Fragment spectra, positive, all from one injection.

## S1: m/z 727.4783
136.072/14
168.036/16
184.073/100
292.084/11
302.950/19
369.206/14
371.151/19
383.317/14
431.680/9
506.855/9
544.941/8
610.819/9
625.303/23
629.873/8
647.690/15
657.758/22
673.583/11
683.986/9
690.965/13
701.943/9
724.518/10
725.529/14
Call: No confident match or formula. tR 6.3 min.

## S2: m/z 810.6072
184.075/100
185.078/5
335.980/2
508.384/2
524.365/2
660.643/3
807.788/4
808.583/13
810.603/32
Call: Lipid: PC 38:4 (C46H84NO8P, [M+H]+). tR 6.6 min.

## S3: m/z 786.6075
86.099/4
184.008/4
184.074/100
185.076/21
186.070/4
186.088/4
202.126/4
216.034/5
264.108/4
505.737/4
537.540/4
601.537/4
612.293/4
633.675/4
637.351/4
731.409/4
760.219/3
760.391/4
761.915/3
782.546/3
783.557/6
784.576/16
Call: Lipid: PC 36:2 (C44H84NO8P, [M+H]+). Only the total of carbons and double bonds is known. tR 6.7 min.
Fragment ions: 537.540: C39H69+ | 184.074: C5H15NO4P+

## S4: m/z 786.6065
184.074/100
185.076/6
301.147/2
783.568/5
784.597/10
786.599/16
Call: Lipid: PC 36:2 (C44H84NO8P, [M+H]+). tR 7.1 min.
Fragment ions: 184.074: C5H15NO4P+

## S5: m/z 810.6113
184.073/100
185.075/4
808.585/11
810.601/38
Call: Ion C46H85NO8P+, likely [M+H]+ of C46H84NO8P; structure open. Class: Glycerophospholipids. tR 7.3 min.
Fragment ions: 810.601: C46H85NO8P+ (precursor) | 184.073: C5H15NO4P+

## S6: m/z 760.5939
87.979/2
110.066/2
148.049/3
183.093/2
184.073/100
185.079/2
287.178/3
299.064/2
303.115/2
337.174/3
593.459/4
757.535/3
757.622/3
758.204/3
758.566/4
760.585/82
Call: Level 3: PC 34:1 | C42H82NO8P | [M+H]+. tR 9.1 min.
Fragment ions: 760.585: C42H83NO8P+ (precursor) | 184.073: C5H15NO4P+

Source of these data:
Organism or sample type: Homo sapiens
Mass spectrometer: maXis
Study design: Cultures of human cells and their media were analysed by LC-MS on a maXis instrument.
Preparation in this study: Extraction followed a lab SOP for saliva extraction; LC-MS/MS on a maXis instrument.
Method: maXis
Material: cell culture
Title: Human cell cultures
